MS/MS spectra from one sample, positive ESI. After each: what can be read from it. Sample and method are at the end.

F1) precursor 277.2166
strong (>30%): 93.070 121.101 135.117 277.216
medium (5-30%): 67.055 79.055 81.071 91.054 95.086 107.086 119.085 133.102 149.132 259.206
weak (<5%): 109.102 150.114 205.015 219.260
Ion formula C18H29O2+; adduct and structure open. RT = 5.2 min.
Assigned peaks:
67.055 C5H7+
79.055 C6H7+
81.071 C6H9+
91.054 C7H7+
93.070 C7H9+
95.086 C7H11+
107.086 C8H11+
119.085 C9H11+
121.101 C9H13+
133.102 C10H13+
135.117 C10H15+
149.132 C11H17+
259.206 C18H27O+ (loss of H2O)
277.216 precursor

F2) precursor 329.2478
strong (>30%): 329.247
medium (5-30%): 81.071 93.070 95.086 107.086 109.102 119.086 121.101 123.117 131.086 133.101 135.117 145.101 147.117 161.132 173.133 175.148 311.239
Ion formula C22H33O2+; adduct and structure open. RT = 6.3 min.
Assigned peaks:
81.071 C6H9+
93.070 C7H9+
95.086 C7H11+
107.086 C8H11+
109.102 C8H13+
119.086 C9H11+
121.101 C9H13+
123.117 C9H15+
131.086 C10H11+
133.101 C10H13+
135.117 C10H15+
145.101 C11H13+
147.117 C11H15+
161.132 C12H17+
173.133 C13H17+
175.148 C13H19+
329.247 precursor

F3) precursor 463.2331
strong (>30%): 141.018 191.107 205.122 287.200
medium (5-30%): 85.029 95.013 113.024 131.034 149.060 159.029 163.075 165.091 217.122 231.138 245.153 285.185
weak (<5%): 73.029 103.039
Ion formula C25H35O8+; adduct and structure open. RT = 4.4 min.
Assigned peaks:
73.029 C3H5O2+
85.029 C4H5O2+
95.013 C5H3O2+
103.039 C4H7O3+
113.024 C5H5O3+
131.034 C5H7O4+
141.018 C6H5O4+
149.060 C9H9O2+
159.029 C6H7O5+
163.075 C10H11O2+
165.091 C10H13O2+
191.107 C12H15O2+
205.122 C13H17O2+
217.122 C14H17O2+
231.138 C15H19O2+
245.153 C16H21O2+
285.185 C19H25O2+
287.200 C19H27O2+

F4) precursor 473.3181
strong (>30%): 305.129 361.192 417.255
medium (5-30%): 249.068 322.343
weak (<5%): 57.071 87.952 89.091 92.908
C29H46O3P+; most likely C29H45O3P as [M+H]+. No structure assigned. RT = 7.3 min.
Assigned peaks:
57.071 C4H9+
249.068 C13H14O3P+
305.129 C17H22O3P+
361.192 C21H30O3P+
417.255 C25H38O3P+ (loss of C4H8)
Ranked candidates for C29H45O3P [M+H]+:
CC(C)(C)c1ccc(OP(C)(=O)Oc2ccc(C(C)(C)C)cc2C(C)(C)C)c(C(C)(C)C)c1 (0.25)
bis(2,4-ditert-butylphenyl) methyl phosphite, COP(Oc1ccc(C(C)(C)C)cc1C(C)(C)C)Oc1ccc(C(C)(C)C)cc1C(C)(C)C (0.14)
Cc1cc(C(C)(C)C)c(OP(O)Oc2ccc(C(C)(C)C)cc2C(C)(C)C)c(C(C)(C)C)c1 (0.11)
something else (0.50)

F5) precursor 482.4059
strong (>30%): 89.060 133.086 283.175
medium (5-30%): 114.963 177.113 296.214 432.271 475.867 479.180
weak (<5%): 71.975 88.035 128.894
C25H56NO7+; most likely C25H52O7 as [M+NH4]+. No structure assigned. Likely class: Organooxygen compounds. RT = 6.1 min.
Assigned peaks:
283.175 C12H27O7+
Ranked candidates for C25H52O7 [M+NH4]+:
CCCCCCCCCCCCCOCCOCCOCCOCCOCCOCCO (0.28)
CCCCCCCCCCCC(C)OCCOCCOCCOCCOCCOCCO (in silico) (0.06)
something else (0.66)

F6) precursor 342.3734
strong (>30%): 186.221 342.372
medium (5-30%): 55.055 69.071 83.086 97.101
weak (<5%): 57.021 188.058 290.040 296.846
Ion formula C22H48NO+; adduct and structure open. RT = 5.1 min.
Assigned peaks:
55.055 C4H7+
69.071 C5H9+
83.086 C6H11+
97.101 C7H13+
186.221 C12H28N+
342.372 precursor

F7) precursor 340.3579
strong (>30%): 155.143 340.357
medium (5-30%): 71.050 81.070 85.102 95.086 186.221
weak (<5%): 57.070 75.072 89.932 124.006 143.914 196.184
Ion formula C22H46NO+; adduct and structure open. RT = 5.4 min.
Assigned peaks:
57.070 C4H9+
71.050 C4H7O+
81.070 C6H9+
85.102 C6H13+
95.086 C7H11+
155.143 C10H19O+
186.221 C12H28N+
340.357 precursor

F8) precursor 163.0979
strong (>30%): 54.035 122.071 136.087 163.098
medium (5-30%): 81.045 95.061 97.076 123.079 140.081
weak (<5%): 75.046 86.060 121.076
Ion formula C8H11N4+; adduct and structure open. RT = 8.4 min.
Assigned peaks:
54.035 C3H4N+
81.045 C4H5N2+ (loss of C4H6N2)
95.061 C5H7N2+ (loss of C3H4N2)
97.076 C5H9N2+ (loss of C3H2N2)
121.076 C7H9N2+ (loss of CH2N2)
122.071 C6H8N3+ (loss of C2H3N)
136.087 C7H10N3+ (loss of HCN)
163.098 precursor

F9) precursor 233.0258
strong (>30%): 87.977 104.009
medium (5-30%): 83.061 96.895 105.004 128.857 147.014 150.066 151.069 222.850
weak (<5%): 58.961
No confident match or formula. RT = 8.1 min

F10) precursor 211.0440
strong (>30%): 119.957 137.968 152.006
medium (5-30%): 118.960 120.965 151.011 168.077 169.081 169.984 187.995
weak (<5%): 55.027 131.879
Unassigned. RT = 6.2 min

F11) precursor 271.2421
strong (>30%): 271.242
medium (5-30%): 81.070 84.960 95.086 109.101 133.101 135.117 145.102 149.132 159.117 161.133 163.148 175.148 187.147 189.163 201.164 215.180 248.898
Ion formula C20H31+; adduct and structure open. RT = 4.4 min.
Assigned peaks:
81.070 C6H9+
95.086 C7H11+
109.101 C8H13+
133.101 C10H13+
135.117 C10H15+
145.102 C11H13+
149.132 C11H17+
159.117 C12H15+
161.133 C12H17+
163.148 C12H19+
175.148 C13H19+ (loss of C7H12)
187.147 C14H19+ (loss of C6H12)
189.163 C14H21+ (loss of C6H10)
201.164 C15H21+ (loss of C5H10)
215.180 C16H23+ (loss of C4H8)
271.242 precursor

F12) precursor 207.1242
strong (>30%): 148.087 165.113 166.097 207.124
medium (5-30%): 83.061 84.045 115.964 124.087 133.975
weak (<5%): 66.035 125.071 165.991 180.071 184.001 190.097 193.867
Ion formula C10H15N4O+; adduct and structure open. RT = 8.1 min.
Assigned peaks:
83.061 C4H7N2+
84.045 C4H6NO+
124.087 C6H10N3+ (loss of C4H5NO)
148.087 C8H10N3+ (loss of C2H5NO)
165.113 C8H13N4+ (loss of C2H2O)
166.097 C8H12N3O+ (loss of C2H3N)
207.124 precursor

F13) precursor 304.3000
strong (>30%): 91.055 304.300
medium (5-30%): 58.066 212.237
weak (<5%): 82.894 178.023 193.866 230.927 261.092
Benzododecinium, CCCCCCCCCCCC[N+](C)(C)Cc1ccccc1 or a close isomer (C21H38N, [M]+). Likely class: Benzene and substituted derivatives. RT = 5.1 min.
Assigned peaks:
58.066 C3H8N+
91.055 C7H7+
212.237 C14H30N+ (loss of C7H8)
304.300 precursor
Ranked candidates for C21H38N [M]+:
Benzododecinium, CCCCCCCCCCCC[N+](C)(C)Cc1ccccc1 (0.97)
something else (0.03)

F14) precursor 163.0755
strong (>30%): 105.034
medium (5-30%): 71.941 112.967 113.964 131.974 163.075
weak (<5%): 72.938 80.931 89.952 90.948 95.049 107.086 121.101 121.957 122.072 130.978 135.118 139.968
Ion formula C10H11O2+; adduct and structure open. RT = 5.5 min.
Assigned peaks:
105.034 C7H5O+ (loss of C3H6O)
163.075 precursor
Ranked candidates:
Benzoylacetone, CC(=O)CC(=O)c1ccccc1 as [M+H]+ (0.30)
Allyl benzoate, C=CCOC(=O)c1ccccc1 as [M+H]+ (0.06)
2-hydroxypropyl benzoate, CC(O)COC(=O)c1ccccc1 as [M+H-H2O]+ (0.05)
3-hydroxypropyl benzoate, O=C(OCCCO)c1ccccc1 as [M+H-H2O]+ (0.03)
something else (0.56)

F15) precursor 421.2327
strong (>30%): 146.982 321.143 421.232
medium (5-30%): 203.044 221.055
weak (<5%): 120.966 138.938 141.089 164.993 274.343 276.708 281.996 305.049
C18H39NaO7P+; most likely C18H39O7P as [M+Na]+. No structure assigned. RT = 5.5 min.
Assigned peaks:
141.089 C6H14NaO2+
146.982 C2H5NaO4P+
203.044 C6H13NaO4P+
221.055 C6H15NaO5P+
321.143 C12H27NaO6P+
421.232 precursor
Ranked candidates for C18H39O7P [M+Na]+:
Tri(butoxyethyl)phosphate, CCCCOCCOP(=O)(OCCOCCCC)OCCOCCCC (0.17)
something else (0.83)

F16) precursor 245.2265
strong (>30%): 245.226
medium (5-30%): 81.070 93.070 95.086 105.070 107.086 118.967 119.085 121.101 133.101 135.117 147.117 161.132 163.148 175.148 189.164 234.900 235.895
Ion formula C18H29+; adduct and structure open. RT = 6.5 min.
Assigned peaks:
81.070 C6H9+
93.070 C7H9+
95.086 C7H11+
105.070 C8H9+
107.086 C8H11+
119.085 C9H11+
121.101 C9H13+
133.101 C10H13+
135.117 C10H15+
147.117 C11H15+ (loss of C7H14)
161.132 C12H17+ (loss of C6H12)
163.148 C12H19+ (loss of C6H10)
175.148 C13H19+ (loss of C5H10)
189.164 C14H21+ (loss of C4H8)
245.226 precursor
Ranked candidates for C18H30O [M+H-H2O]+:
octadeca-7,9,12,15-tetraen-6-ol, CCC=CCC=CCC=CC=CC(O)CCCCC (0.14)
octadeca-4,6,9,12-tetraen-3-ol, CCCCCC=CCC=CCC=CC=CC(O)CC (0.09)
something else (0.77)

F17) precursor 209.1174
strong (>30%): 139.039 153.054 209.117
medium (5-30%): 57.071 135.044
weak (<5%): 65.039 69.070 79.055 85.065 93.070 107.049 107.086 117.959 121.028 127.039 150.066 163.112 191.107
Ion formula C12H17O3+; adduct and structure open. RT = 4.4 min.
Assigned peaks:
57.071 C4H9+
121.028 C7H5O2+ (loss of C5H12O)
135.044 C8H7O2+ (loss of C4H10O)
139.039 C7H7O3+ (loss of C5H10)
153.054 C8H9O3+ (loss of C4H8)
209.117 precursor

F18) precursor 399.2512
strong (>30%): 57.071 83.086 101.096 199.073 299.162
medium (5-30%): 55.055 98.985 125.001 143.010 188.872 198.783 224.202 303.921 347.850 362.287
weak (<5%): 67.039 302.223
Tri(butoxyethyl)phosphate, CCCCOCCOP(=O)(OCCOCCCC)OCCOCCCC; C18H39O7P, [M+H]+. No standard was run. RT = 5.5 min.
Assigned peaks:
55.055 C4H7+
57.071 C4H9+
83.086 C6H11+
98.985 H4O4P+
101.096 C6H13O+
125.001 C2H6O4P+
143.010 C2H8O5P+
199.073 C6H16O5P+
299.162 C12H28O6P+
Ranked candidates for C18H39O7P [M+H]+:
Tri(butoxyethyl)phosphate, CCCCOCCOP(=O)(OCCOCCCC)OCCOCCCC (0.96)
something else (0.04)

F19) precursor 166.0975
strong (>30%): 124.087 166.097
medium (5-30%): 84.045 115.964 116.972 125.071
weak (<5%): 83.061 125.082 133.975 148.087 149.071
Ion formula C8H12N3O+; adduct and structure open. Likely class: Organonitrogen compounds. RT = 7.3 min.
Assigned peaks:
84.045 C4H6NO+ (loss of C4H6N2)
124.087 C6H10N3+ (loss of C2H2O)
125.071 C6H9N2O+ (loss of C2H3N)
166.097 precursor

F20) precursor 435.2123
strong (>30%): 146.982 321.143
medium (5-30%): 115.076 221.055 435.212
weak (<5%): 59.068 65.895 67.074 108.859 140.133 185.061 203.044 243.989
C18H37NaO8P+; most likely C18H37O8P as [M+Na]+. No structure assigned. Likely class: Organic phosphoric acids and derivatives. RT = 5.2 min.
Assigned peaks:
115.076 C6H11O2+
146.982 C2H5NaO4P+
203.044 C6H13NaO4P+
221.055 C6H15NaO5P+
321.143 C12H27NaO6P+
435.212 precursor
Ranked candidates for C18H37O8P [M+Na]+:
bis(2-butoxyethyl) 2-(4-oxobutoxy)ethyl phosphate, CCCCOCCOP(=O)(OCCOCCCC)OCCOCCCC=O (0.11)
CCCCOCCOP(=O)(OCCOCCCC)OCCOC(=O)CCC (in silico) (0.08)
CCCCOCCOP(=O)(OCCOCCCC)OCCOC(=O)C(C)C (in silico) (0.03)
something else (0.78)

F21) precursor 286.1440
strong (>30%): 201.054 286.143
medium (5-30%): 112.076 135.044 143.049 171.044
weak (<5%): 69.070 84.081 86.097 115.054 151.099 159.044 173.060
[M+H]+, C17H19NO3, O=C(C=CC=Cc1ccc2c(c1)OCO2)N1CCCCC1, Piperine [level 2]. RT = 4.5 min.
Assigned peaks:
69.070 C5H9+
84.081 C5H10N+ tetrahydropyridinium (piperidine type)
86.097 C5H12N+
112.076 C6H10NO+
115.054 C9H7+
135.044 C8H7O2+
143.049 C10H7O+
159.044 C10H7O2+
171.044 C11H7O2+
173.060 C11H9O2+
201.054 C12H9O3+ (loss of C5H11N)
286.143 precursor

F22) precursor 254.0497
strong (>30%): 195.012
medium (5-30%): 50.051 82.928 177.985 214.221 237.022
Not annotated. RT = 7.4 min

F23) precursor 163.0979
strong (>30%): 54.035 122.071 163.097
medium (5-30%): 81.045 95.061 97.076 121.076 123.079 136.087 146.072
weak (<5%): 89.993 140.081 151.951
Ion formula C8H11N4+; adduct and structure open. RT = 7.8 min.
Assigned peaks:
54.035 C3H4N+
81.045 C4H5N2+ (loss of C4H6N2)
95.061 C5H7N2+ (loss of C3H4N2)
97.076 C5H9N2+ (loss of C3H2N2)
121.076 C7H9N2+ (loss of CH2N2)
122.071 C6H8N3+ (loss of C2H3N)
123.079 C6H9N3+•
136.087 C7H10N3+ (loss of HCN)
146.072 C8H8N3+ (loss of NH3)
163.097 precursor

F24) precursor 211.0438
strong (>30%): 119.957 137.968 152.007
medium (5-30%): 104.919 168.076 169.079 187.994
No annotation. RT = 6.0 min

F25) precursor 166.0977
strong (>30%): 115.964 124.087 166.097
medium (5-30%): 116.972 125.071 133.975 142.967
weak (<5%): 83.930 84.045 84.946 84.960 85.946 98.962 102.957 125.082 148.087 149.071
C8H12N3O+; most likely C8H11N3O as [M+H]+. No structure assigned. RT = 4.9 min.
Assigned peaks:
84.045 C4H6NO+ (loss of C4H6N2)
124.087 C6H10N3+ (loss of C2H2O)
125.071 C6H9N2O+ (loss of C2H3N)
166.097 precursor

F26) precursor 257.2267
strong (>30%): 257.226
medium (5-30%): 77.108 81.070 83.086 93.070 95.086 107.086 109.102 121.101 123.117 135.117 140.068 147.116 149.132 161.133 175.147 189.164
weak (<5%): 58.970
Ion formula C19H29+; adduct and structure open. RT = 4.9 min.
Assigned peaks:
81.070 C6H9+
83.086 C6H11+
93.070 C7H9+
95.086 C7H11+
107.086 C8H11+
109.102 C8H13+
121.101 C9H13+
123.117 C9H15+
135.117 C10H15+
147.116 C11H15+
149.132 C11H17+
161.133 C12H17+ (loss of C7H12)
175.147 C13H19+ (loss of C6H10)
189.164 C14H21+ (loss of C5H8)
257.226 precursor
Ranked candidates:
Androstane-3,17-diol, CC12CCC3C(CCC4CC(O)CCC43C)C1CCC2O as [M+H-2H2O]+ (0.30)
Androstenol, CC12C=CCC1C1CCC3CC(O)CCC3(C)C1CC2 as [M+H-H2O]+ (0.11)
CC12CCCC=C1CCC1C2CCC2(C)C(O)CCC12 as [M+H-H2O]+ (0.09)
CC12CCCCC1=CCC1C2=CCC2(C)CCCC12 as [M+H]+ (0.04)
something else (0.46)

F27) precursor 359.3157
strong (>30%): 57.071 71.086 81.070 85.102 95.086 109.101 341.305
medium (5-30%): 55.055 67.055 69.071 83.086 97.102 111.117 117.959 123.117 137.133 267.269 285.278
Lipid MG 18:0 (C21H42O4, [M+H]+), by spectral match. RT = 6.9 min.
Assigned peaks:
55.055 C4H7+
57.071 C4H9+
67.055 C5H7+
69.071 C5H9+
71.086 C5H11+
81.070 C6H9+
83.086 C6H11+
85.102 C6H13+
95.086 C7H11+
97.102 C7H13+
109.101 C8H13+
111.117 C8H15+
123.117 C9H15+
137.133 C10H17+
341.305 C21H41O3+ (loss of H2O)

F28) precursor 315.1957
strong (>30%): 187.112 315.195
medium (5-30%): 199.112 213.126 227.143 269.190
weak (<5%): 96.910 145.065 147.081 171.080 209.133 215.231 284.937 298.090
1,4a-dimethyl-9-oxo-7-propan-2-yl-3,4,10,10a-tetrahydro-2H-phenanthrene-1-carboxylic acid, C20H26O3, [M+H]+, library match (level 2). SMILES CC(C)c1ccc2c(c1)C(=O)CC1C(C)(C(=O)O)CCCC21C No standard was run, so an isomer is possible. RT = 5.1 min.
Assigned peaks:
145.065 C10H9O+
147.081 C10H11O+
171.080 C12H11O+
187.112 C13H15O+
199.112 C14H15O+
209.133 C16H17+
227.143 C16H19O+ (loss of C4H8O2)
269.190 C19H25O+ (loss of CH2O2)
315.195 precursor

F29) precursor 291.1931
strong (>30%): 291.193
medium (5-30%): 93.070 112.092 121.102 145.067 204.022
Not annotated. RT = 5.0 min

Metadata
Source: Homo sapiens
MS platform: Q Exactive
Clinical group: rheumatoid arthritis
Material: blood plasma
Extract: methanol-water (1:1)
Time: visit T3
Method: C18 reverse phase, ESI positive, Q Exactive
Treatment: anti-inflammatory diet
Title: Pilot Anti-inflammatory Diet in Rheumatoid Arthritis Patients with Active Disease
